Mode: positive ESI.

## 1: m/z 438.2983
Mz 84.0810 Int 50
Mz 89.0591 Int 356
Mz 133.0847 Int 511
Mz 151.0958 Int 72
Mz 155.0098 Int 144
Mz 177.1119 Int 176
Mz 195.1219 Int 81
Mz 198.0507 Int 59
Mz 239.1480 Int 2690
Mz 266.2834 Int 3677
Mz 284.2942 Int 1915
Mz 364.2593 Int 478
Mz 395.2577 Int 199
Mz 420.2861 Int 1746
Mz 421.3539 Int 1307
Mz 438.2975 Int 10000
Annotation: Tentative composition C21H45NO6P+. Eluted at 2.0 min.
Annotated peaks: m/z 266.2834 C18H36N+ (loss of C3H9O6P); m/z 284.2942 C18H38NO+ (loss of C3H7O5P); m/z 364.2593 C18H39NO4P+ (loss of C3H6O2); m/z 420.2861 C21H43NO5P+ (loss of H2O); m/z 438.2975 precursor

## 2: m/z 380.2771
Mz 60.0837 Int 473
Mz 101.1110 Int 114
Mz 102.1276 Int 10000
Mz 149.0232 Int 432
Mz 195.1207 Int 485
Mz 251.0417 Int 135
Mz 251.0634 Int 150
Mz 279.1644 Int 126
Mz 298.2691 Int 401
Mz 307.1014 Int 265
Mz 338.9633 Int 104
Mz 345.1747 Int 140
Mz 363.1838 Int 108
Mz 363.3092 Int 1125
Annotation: Composition C20H39NNaO4+; not identified further. This ion alone may not settle the call. Eluted at 2.8 min.
Annotated peaks: m/z 102.1276 C6H16N+

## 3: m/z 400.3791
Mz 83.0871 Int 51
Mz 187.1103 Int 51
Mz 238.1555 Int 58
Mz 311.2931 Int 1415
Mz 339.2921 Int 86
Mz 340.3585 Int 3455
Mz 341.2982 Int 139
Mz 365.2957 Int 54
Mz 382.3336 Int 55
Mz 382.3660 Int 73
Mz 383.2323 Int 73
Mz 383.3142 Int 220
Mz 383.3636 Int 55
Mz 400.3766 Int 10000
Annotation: Composition C24H50NO3+; not identified further. Eluted at 3.3 min.
Annotated peaks: m/z 311.2931 C20H39O2+ (loss of C4H11NO); m/z 340.3585 C22H46NO+ (loss of C2H4O2); m/z 400.3766 precursor

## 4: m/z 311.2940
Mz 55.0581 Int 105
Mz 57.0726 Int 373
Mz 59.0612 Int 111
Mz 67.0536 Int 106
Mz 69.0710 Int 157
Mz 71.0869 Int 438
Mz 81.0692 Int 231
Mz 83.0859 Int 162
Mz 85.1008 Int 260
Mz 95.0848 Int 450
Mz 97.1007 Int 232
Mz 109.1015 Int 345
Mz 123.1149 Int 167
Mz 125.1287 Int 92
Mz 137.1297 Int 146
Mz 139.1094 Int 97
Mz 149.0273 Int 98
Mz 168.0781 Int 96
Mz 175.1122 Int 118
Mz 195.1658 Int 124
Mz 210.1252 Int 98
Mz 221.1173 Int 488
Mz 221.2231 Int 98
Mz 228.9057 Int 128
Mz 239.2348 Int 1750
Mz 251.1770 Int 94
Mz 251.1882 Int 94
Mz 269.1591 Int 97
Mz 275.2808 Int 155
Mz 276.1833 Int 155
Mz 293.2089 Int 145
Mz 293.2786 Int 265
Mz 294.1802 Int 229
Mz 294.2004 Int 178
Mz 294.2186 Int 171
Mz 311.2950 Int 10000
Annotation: Composition C20H39O2+; not identified further. Likely class: Fatty Acyls. Eluted at 4.0 min.
Annotated peaks: m/z 67.0536 C5H7+; m/z 81.0692 C6H9+; m/z 83.0859 C6H11+; m/z 85.1008 C6H13+; m/z 95.0848 C7H11+; m/z 97.1007 C7H13+; m/z 109.1015 C8H13+; m/z 239.2348 C16H31O+ (loss of C4H8O); m/z 311.2950 precursor
Ranked candidates for C20H40O3 [M+H-H2O]+: 3-hydroxybutyl hexadecanoate, CCCCCCCCCCCCCCCC(=O)OCCC(C)O (0.08); 2-hydroxybutyl hexadecanoate, CCCCCCCCCCCCCCCC(=O)OCC(O)CC (0.06); other (0.86)

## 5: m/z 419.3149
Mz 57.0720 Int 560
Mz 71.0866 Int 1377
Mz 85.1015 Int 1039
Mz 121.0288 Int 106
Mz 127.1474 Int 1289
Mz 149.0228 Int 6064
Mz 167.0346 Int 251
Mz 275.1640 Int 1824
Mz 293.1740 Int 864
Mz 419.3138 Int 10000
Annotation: Composition C26H43O4+; not identified further. Likely class: Benzene and substituted derivatives. Eluted at 4.9 min.
Annotated peaks: m/z 85.1015 C6H13+; m/z 127.1474 C9H19+; m/z 149.0228 C8H5O3+; m/z 167.0346 C8H7O4+; m/z 275.1640 C17H23O3+ (loss of C9H20O); m/z 293.1740 C17H25O4+ (loss of C9H18); m/z 419.3138 precursor

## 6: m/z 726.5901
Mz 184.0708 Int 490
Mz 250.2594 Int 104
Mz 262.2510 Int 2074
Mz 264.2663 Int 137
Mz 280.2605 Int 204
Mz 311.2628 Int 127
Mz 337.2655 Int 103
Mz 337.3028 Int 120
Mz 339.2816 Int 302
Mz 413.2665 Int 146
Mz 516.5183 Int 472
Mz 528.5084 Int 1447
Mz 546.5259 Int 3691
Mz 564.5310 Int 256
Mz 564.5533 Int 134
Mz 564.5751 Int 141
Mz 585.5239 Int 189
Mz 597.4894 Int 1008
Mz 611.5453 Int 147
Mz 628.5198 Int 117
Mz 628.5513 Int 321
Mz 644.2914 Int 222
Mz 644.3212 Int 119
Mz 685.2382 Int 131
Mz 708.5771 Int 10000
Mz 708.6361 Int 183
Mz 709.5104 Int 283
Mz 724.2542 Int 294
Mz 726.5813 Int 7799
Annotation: Composition C42H80NO8+; not identified further. Likely class: Sphingolipids. Eluted at 5.1 min.
Annotated peaks: m/z 262.2510 C18H32N+; m/z 546.5259 C36H68NO2+ (loss of C6H12O6); m/z 597.4894 C39H65O4+ (loss of C3H15NO4); m/z 708.5771 C42H78NO7+ (loss of H2O); m/z 726.5813 precursor

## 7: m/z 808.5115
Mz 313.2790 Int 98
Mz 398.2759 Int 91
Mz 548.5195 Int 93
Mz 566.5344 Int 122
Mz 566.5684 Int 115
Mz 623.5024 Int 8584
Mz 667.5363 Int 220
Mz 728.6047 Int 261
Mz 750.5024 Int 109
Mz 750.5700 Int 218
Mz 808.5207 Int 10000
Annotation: phosphatidylserine; PS 38:6; C44H74NO10P; [M+H]+. Eluted at 5.3 min.

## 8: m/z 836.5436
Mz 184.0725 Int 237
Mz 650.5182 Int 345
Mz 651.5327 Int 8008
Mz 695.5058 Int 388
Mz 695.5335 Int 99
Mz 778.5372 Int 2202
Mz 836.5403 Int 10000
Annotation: [M+H]+ of PS 40:6, C46H78NO10P (rule-based lipid annotation). Sum composition; the individual chains are not resolved. Eluted at 5.6 min.
Annotated peaks: m/z 778.5372 C44H77NO8P+ (loss of C2H2O2); m/z 836.5403 precursor

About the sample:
Source: Mus musculus
Time: 24 weeks of age
Strain: C57BL/6
Material: sciatic nerve
Treatment: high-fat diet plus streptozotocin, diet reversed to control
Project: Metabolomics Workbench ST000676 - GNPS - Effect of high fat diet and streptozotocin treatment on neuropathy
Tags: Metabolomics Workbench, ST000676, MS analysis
